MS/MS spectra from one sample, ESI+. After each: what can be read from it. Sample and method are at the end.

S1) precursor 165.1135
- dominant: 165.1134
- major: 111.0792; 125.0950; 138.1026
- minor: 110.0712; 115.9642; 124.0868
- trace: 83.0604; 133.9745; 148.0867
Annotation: Ion formula C8H13N4+; adduct and structure open. tR 760 s.
Peaks: 83.0604 C4H7N2+ (loss of C4H6N2); 110.0712 C5H8N3+ (loss of C3H5N); 124.0868 C6H10N3+ (loss of C2H3N); 138.1026 C7H12N3+ (loss of HCN); 148.0867 C8H10N3+ (loss of NH3); 165.1134 precursor

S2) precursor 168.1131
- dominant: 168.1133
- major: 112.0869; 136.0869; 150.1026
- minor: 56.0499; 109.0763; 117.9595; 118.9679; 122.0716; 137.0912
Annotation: Ion formula C8H14N3O+; adduct and structure open. tR 762 s.
Possible structures for C8H13N3O [M+H]+ (probability): CC(=O)N(C)CCc1c[nH]cn1 (in silico) 0.16; N-[2-(1H-imidazol-5-yl)ethyl]propanamide, CCC(=O)NCCc1cnc[nH]1 (in silico) 0.03; not listed 0.81
Peaks: 56.0499 C3H6N+; 109.0763 C6H9N2+ (loss of C2H5NO); 112.0869 C5H10N3+ (loss of C3H4O); 122.0716 C6H8N3+ (loss of C2H6O); 136.0869 C7H10N3+ (loss of CH4O); 150.1026 C8H12N3+ (loss of H2O); 168.1133 precursor

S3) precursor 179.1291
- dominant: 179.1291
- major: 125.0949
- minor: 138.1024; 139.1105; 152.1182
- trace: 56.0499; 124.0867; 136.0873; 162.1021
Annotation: Ion formula C9H15N4+; adduct and structure open. tR 768 s.
Peaks: 56.0499 C3H6N+; 124.0867 C6H10N3+ (loss of C3H5N); 136.0873 C7H10N3+ (loss of C2H5N); 138.1024 C7H12N3+ (loss of C2H3N); 152.1182 C8H14N3+ (loss of HCN); 162.1021 C9H12N3+ (loss of NH3); 179.1291 precursor

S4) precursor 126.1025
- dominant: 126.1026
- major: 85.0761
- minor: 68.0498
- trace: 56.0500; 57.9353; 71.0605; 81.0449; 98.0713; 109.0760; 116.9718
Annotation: Ion formula C6H12N3+; adduct and structure open. tR 774 s.
Peaks: 56.0500 C3H6N+ (loss of C3H6N2); 68.0498 C4H6N+ (loss of C2H6N2); 71.0605 C3H7N2+ (loss of C3H5N); 81.0449 C4H5N2+ (loss of C2H7N); 85.0761 C4H9N2+ (loss of C2H3N); 98.0713 C4H8N3+ (loss of C2H4); 109.0760 C6H9N2+ (loss of NH3); 126.1026 precursor

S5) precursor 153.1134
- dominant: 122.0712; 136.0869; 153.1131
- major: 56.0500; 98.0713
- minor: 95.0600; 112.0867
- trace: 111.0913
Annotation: C7H13N4+; most likely C7H12N4 as [M+H]+. No structure assigned. tR 787 s.
Peaks: 56.0500 C3H6N+ (loss of C4H7N3); 95.0600 C5H7N2+ (loss of C2H6N2); 98.0713 C4H8N3+ (loss of C3H5N); 112.0867 C5H10N3+ (loss of C2H3N); 122.0712 C6H8N3+ (loss of CH5N); 136.0869 C7H10N3+ (loss of NH3); 153.1131 precursor

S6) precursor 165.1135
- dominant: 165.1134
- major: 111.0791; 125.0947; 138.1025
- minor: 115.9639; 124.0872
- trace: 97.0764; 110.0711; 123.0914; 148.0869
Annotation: Ion formula C8H13N4+; adduct and structure open. tR 790 s.
Peaks: 97.0764 C5H9N2+ (loss of C3H4N2); 110.0711 C5H8N3+ (loss of C3H5N); 123.0914 C7H11N2+ (loss of CH2N2); 124.0872 C6H10N3+ (loss of C2H3N); 138.1025 C7H12N3+ (loss of HCN); 148.0869 C8H10N3+ (loss of NH3); 165.1134 precursor

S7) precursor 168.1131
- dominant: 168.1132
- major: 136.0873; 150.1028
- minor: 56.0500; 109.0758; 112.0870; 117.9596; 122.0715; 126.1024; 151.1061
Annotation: Ion formula C8H14N3O+; adduct and structure open. tR 793 s.
Possible structures for C8H13N3O [M+H]+ (probability): CC(=O)N(C)CCc1c[nH]cn1 (in silico) 0.16; N-[2-(1H-imidazol-5-yl)ethyl]propanamide, CCC(=O)NCCc1cnc[nH]1 (in silico) 0.03; not listed 0.81
Peaks: 56.0500 C3H6N+; 109.0758 C6H9N2+ (loss of C2H5NO); 112.0870 C5H10N3+ (loss of C3H4O); 122.0715 C6H8N3+ (loss of C2H6O); 126.1024 C6H12N3+ (loss of C2H2O); 136.0873 C7H10N3+ (loss of CH4O); 150.1028 C8H12N3+ (loss of H2O); 168.1132 precursor

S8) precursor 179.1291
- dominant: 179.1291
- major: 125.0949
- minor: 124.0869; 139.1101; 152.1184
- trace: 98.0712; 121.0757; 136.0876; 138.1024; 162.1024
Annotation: Ion formula C9H15N4+; adduct and structure open. tR 798 s.
Peaks: 98.0712 C4H8N3+ (loss of C5H7N); 121.0757 C7H9N2+ (loss of C2H6N2); 124.0869 C6H10N3+ (loss of C3H5N); 136.0876 C7H10N3+ (loss of C2H5N); 138.1024 C7H12N3+ (loss of C2H3N); 152.1184 C8H14N3+ (loss of HCN); 162.1024 C9H12N3+ (loss of NH3); 179.1291 precursor

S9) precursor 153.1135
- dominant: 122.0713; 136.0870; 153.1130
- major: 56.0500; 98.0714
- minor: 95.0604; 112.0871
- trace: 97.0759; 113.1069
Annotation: C7H13N4+; most likely C7H12N4 as [M+H]+. No structure assigned. tR 818 s.
Peaks: 56.0500 C3H6N+ (loss of C4H7N3); 95.0604 C5H7N2+ (loss of C2H6N2); 98.0714 C4H8N3+ (loss of C3H5N); 112.0871 C5H10N3+ (loss of C2H3N); 122.0713 C6H8N3+ (loss of CH5N); 136.0870 C7H10N3+ (loss of NH3); 153.1130 precursor

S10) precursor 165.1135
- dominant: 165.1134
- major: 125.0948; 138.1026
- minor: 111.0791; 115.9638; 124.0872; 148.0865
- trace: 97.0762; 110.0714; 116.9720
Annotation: Ion formula C8H13N4+; adduct and structure open. tR 820 s.
Peaks: 97.0762 C5H9N2+ (loss of C3H4N2); 110.0714 C5H8N3+ (loss of C3H5N); 124.0872 C6H10N3+ (loss of C2H3N); 138.1026 C7H12N3+ (loss of HCN); 148.0865 C8H10N3+ (loss of NH3); 165.1134 precursor

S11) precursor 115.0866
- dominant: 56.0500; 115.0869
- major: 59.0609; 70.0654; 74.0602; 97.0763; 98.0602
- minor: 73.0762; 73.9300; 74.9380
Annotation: Ion formula C5H11N2O+; adduct and structure open. tR 822 s.
Peaks: 56.0500 C3H6N+ (loss of C2H5NO); 59.0609 C2H7N2+ (loss of C3H4O); 70.0654 C4H8N+ (loss of CH3NO); 73.0762 C3H9N2+ (loss of C2H2O); 74.0602 C3H8NO+ (loss of C2H3N); 97.0763 C5H9N2+ (loss of H2O); 98.0602 C5H8NO+ (loss of NH3); 115.0869 precursor

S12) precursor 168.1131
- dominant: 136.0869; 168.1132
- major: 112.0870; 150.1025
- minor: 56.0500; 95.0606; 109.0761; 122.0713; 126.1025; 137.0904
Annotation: Ion formula C8H14N3O+; adduct and structure open. tR 823 s.
Possible structures for C8H13N3O [M+H]+ (probability): CC(=O)N(C)CCc1c[nH]cn1 (in silico) 0.16; N-[2-(1H-imidazol-5-yl)ethyl]propanamide, CCC(=O)NCCc1cnc[nH]1 (in silico) 0.03; not listed 0.81
Peaks: 56.0500 C3H6N+; 95.0606 C5H7N2+ (loss of C3H7NO); 109.0761 C6H9N2+ (loss of C2H5NO); 112.0870 C5H10N3+ (loss of C3H4O); 122.0713 C6H8N3+ (loss of C2H6O); 126.1025 C6H12N3+ (loss of C2H2O); 136.0869 C7H10N3+ (loss of CH4O); 150.1025 C8H12N3+ (loss of H2O); 168.1132 precursor

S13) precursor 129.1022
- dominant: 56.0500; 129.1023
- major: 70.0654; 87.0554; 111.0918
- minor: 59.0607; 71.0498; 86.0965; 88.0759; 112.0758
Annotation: Ion formula C6H13N2O+; adduct and structure open. tR 825 s.
Peaks: 56.0500 C3H6N+ (loss of C3H7NO); 59.0607 C2H7N2+ (loss of C4H6O); 70.0654 C4H8N+ (loss of C2H5NO); 71.0498 C4H7O+ (loss of C2H6N2); 86.0965 C5H12N+ (loss of HNCO); 87.0554 C3H7N2O+ (loss of C3H6); 88.0759 C4H10NO+ (loss of C2H3N); 111.0918 C6H11N2+ (loss of H2O); 112.0758 C6H10NO+ (loss of NH3); 129.1023 precursor

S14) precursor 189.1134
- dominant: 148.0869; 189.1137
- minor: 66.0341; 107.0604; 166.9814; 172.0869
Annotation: Ion formula C10H13N4+; adduct and structure open. tR 858 s.
Peaks: 66.0341 C4H4N+; 107.0604 C6H7N2+ (loss of C4H6N2); 148.0869 C8H10N3+ (loss of C2H3N); 172.0869 C10H10N3+ (loss of NH3); 189.1137 precursor

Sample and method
Mass spectrometer: Q Exactive
Sample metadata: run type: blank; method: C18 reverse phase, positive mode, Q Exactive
Data set: ONR Primary - plasma
Repository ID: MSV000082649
